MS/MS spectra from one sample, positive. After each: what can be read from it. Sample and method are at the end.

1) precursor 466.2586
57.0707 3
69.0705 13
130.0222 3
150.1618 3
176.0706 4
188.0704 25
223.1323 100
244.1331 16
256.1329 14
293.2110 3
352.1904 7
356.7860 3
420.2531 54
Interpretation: Ion formula probably C28H36NO5+. Retention 15.3 min.
Peaks:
  420.2531: C27H34NO3+
  352.1904: C22H26NO3+
  256.1329: C16H18NO2+
  244.1331: C15H18NO2+
  223.1323: C13H19O3+
  188.0704: C11H10NO2+
  176.0706: C10H10NO2+
  69.0705: C5H9+

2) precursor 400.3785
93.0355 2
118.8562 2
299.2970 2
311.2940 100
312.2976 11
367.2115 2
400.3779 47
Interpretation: The ion is C24H50NO3+. Retention 15.3 min.
Peaks:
  400.3779: C24H50NO3+ (precursor)
  311.2940: C20H39O2+

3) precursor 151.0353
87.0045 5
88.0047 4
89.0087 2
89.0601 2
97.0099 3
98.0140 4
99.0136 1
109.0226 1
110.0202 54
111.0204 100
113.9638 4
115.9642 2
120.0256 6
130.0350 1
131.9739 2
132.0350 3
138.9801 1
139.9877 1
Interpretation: Not annotated. Retention 15.4 min.

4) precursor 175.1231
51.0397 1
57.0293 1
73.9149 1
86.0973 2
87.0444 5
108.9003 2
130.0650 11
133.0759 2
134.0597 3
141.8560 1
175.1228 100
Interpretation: The ion is C11H15N2+. Retention 15.9 min.
Peaks:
  175.1228: C11H15N2+ (precursor)
  133.0759: C8H9N2+
  130.0650: C9H8N+
  86.0973: C5H12N+

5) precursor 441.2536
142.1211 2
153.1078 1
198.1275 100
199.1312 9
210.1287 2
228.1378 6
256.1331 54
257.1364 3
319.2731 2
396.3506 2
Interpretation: The ion is C29H33N2O2+. This ion alone may not settle the call. Retention 15.9 min.
Peaks:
  256.1331: C16H18NO2+
  228.1378: C15H18NO+
  198.1275: C14H16N+

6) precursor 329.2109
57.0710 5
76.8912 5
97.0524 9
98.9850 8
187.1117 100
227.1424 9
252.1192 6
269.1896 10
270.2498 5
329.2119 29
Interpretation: Ion C21H29O3+, likely [M+H]+ of C21H28O3; structure open. Likely class: Prenol lipids. Retention 16.3 min.
Chance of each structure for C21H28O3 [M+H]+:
  methyl 7-oxodehydroabietate, COC(=O)C1(C)CCCC2(C)c3ccc(C(C)C)cc3C(=O)CC12, p=49%
  COC(=O)C1(C)CCCC2(C)c3cc(O)c(C(C)C)cc3C=CC12, p=14%
  C=C(C)c1cc(O)cc2c1CCC1C(C)(C(=O)OC)CCCC21C, p=6%
  something else, p=31%
Peaks:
  329.2119: C21H29O3+ (precursor)
  269.1896: C19H25O+
  227.1424: C16H19O+
  187.1117: C13H15O+

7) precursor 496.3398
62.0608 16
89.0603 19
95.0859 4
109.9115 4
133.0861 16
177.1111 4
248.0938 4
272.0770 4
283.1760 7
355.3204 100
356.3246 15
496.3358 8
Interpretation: LPE 19:0, C24H50NO7P, [M+H]+; lysophosphatidylethanolamine by its class-specific fragments. Retention 16.3 min.
Peaks:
  496.3358: C24H51NO7P+ (precursor)
  355.3204: C22H43O3+
  95.0859: C7H11+
  62.0608: C2H8NO+

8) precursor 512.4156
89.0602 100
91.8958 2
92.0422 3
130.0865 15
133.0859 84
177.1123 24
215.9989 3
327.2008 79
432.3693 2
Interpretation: Ion C26H58NO8+, likely [M+NH4]+ of C26H54O8; structure open. Likely class: Organooxygen compounds. Retention 16.3 min.
Chance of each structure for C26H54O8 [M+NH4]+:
  Dodecylheptaglycol, CCCCCCCCCCCCOCCOCCOCCOCCOCCOCCOCCO, p=30%
  CCCCCCCCCCC(C)OCCOCCOCCOCCOCCOCCOCCO (in silico), p=5%
  something else, p=65%
Peaks:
  327.2008: C14H31O8+
  177.1123: C8H17O4+
  133.0859: C6H13O3+
  89.0602: C4H9O2+

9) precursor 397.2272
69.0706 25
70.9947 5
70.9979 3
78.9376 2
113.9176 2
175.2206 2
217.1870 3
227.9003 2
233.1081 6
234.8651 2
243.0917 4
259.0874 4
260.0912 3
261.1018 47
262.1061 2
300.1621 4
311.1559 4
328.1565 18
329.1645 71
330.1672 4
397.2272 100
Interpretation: The ion is C27H29N2O+. Retention 16.4 min.
Peaks:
  397.2272: C27H29N2O+ (precursor)
  329.1645: C22H21N2O+
  328.1565: C22H20N2O+•
  311.1559: C22H19N2+
  261.1018: C17H13N2O+
  259.0874: C17H11N2O+
  243.0917: C17H11N2+
  233.1081: C16H13N2+
  69.0706: C5H9+

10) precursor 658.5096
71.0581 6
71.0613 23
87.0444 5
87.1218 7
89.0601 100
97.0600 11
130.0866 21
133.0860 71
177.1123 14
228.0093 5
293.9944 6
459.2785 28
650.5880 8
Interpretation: The ion is C33H72NO11+. Likely class: Organooxygen compounds. Retention 17.1 min.
Peaks:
  459.2785: C20H43O11+
  177.1123: C8H17O4+
  133.0860: C6H13O3+
  89.0601: C4H9O2+
  87.0444: C4H7O2+

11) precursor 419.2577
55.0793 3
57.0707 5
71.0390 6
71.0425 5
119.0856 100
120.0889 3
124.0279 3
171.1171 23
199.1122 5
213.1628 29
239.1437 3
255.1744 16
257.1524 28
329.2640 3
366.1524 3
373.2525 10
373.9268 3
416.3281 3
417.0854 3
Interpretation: Ion formula probably C28H35O3+. Retention 17.1 min.
Peaks:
  373.2525: C27H33O+
  257.1524: C17H21O2+
  255.1744: C18H23O+
  213.1628: C16H21+
  199.1122: C14H15O+
  171.1171: C13H15+
  119.0856: C9H11+
  57.0707: C4H9+

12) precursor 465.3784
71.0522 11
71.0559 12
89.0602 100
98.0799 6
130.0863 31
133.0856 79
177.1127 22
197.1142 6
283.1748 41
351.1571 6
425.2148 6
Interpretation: Ion C25H53O7+, likely [M+H]+ of C25H52O7; structure open. Likely class: Organooxygen compounds. Retention 17.1 min.
Chance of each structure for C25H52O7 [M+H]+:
  CCCCCCCCCCCCCOCCOCCOCCOCCOCCOCCO, p=18%
  CCCCCCCCCCCC(C)OCCOCCOCCOCCOCCOCCO (in silico), p=9%
  something else, p=73%
Peaks:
  283.1748: C12H27O7+

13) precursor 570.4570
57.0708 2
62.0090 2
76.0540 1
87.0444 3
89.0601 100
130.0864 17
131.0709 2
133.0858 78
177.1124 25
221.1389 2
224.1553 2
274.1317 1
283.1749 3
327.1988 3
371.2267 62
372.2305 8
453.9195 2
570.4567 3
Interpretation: Ion C29H64NO9+, likely [M+NH4]+ of C29H60O9; structure open. Likely class: Organooxygen compounds. Retention 17.2 min.
Chance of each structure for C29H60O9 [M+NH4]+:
  CCCCCCCCCCCC(C)OCCOCCOCCOCCOCCOCCOCCOCCO, p=26%
  CCCCCCCCCCCCCOCCOCCOCCOCCOCCOCCOCCOCCO, p=14%
  CCCCCCCCCCC(CC)OCCOCCOCCOCCOCCOCCOCCOCCO (in silico), p=4%
  CCCCCCC(CCCCCC)OCCOCCOCCOCCOCCOCCOCCOCCO (in silico), p=3%
  something else, p=53%
Peaks:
  570.4567: C29H64NO9+ (precursor)
  371.2267: C16H35O9+
  177.1124: C8H17O4+
  133.0858: C6H13O3+
  89.0601: C4H9O2+

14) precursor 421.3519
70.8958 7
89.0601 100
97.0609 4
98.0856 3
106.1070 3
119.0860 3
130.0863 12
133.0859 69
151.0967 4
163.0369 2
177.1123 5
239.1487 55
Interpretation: Ion C23H49O6+, likely [M+H]+ of C23H48O6; structure open. Retention 17.2 min.
Chance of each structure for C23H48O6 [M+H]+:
  2-[2-[2-[2-(2-tridecoxyethoxy)ethoxy]ethoxy]ethoxy]ethanol, CCCCCCCCCCCCCOCCOCCOCCOCCOCCO, p=16%
  CCCCCCCCCCCC(C)OCCOCCOCCOCCOCCO (in silico), p=8%
  something else, p=76%
Peaks:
  239.1487: C10H23O6+
  151.0967: C6H15O4+

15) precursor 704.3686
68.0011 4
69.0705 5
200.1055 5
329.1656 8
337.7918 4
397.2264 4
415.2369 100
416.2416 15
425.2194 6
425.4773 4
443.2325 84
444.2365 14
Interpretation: Unknown. Retention 17.2 min.

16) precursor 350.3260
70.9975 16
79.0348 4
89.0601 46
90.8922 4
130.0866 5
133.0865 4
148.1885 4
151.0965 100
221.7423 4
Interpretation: Ion C19H44NO4+, likely [M+NH4]+ of C19H40O4; structure open. Likely class: Organooxygen compounds. Retention 17.2 min.
Chance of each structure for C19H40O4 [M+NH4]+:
  2-[2-(2-tridecoxyethoxy)ethoxy]ethanol, CCCCCCCCCCCCCOCCOCCOCCO, p=50%
  2-[2-(2-tridecan-2-yloxyethoxy)ethoxy]ethanol, CCCCCCCCCCCC(C)OCCOCCOCCO, p=9%
  something else, p=41%
Peaks:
  151.0965: C6H15O4+

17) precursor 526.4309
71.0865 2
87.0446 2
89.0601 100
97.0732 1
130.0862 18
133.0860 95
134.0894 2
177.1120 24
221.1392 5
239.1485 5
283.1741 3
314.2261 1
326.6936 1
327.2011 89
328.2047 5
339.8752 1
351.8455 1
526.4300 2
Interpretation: Ion C27H60NO8+, likely [M+NH4]+ of C27H56O8; structure open. Likely class: Organooxygen compounds. Retention 17.2 min.
Chance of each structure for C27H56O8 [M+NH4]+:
  CCCCCCCCCCCCCOCCOCCOCCOCCOCCOCCOCCO, p=19%
  CCCCCCCCCCCC(C)OCCOCCOCCOCCOCCOCCOCCO (in silico), p=10%
  something else, p=71%
Peaks:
  526.4300: C27H60NO8+ (precursor)
  327.2011: C14H31O8+
  239.1485: C10H23O6+

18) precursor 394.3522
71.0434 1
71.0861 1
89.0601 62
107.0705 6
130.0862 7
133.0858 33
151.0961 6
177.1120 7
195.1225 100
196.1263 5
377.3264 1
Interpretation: Ion C21H48NO5+, likely [M+NH4]+ of C21H44O5; structure open. Retention 17.3 min.
Chance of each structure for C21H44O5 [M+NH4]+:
  2-[2-[2-(2-tridecoxyethoxy)ethoxy]ethoxy]ethanol, CCCCCCCCCCCCCOCCOCCOCCOCCO, p=13%
  2-[2-[2-(2-tridecan-7-yloxyethoxy)ethoxy]ethoxy]ethanol, CCCCCCC(CCCCCC)OCCOCCOCCOCCO, p=6%
  CCCCCCCCCCCC(C)OCCOCCOCCOCCO (in silico), p=4%
  something else, p=77%
Peaks:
  195.1225: C8H19O5+
  151.0961: C6H15O4+
  107.0705: C4H11O3+

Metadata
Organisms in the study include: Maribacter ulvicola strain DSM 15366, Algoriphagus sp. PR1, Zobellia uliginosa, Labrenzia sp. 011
Study design: Marine bacteria were cultured in marine broth and extracted by solid-phase extraction with stepwise methanol elution (20, 50, 100%). The data are for metabolite profiling of the extracts, with no defined comparison.
Medium: marine broth
Extract: SPE with methanol steps (20, 50, 100%)
Project: SPE extracts of four marine bacteria cultured in marine broth
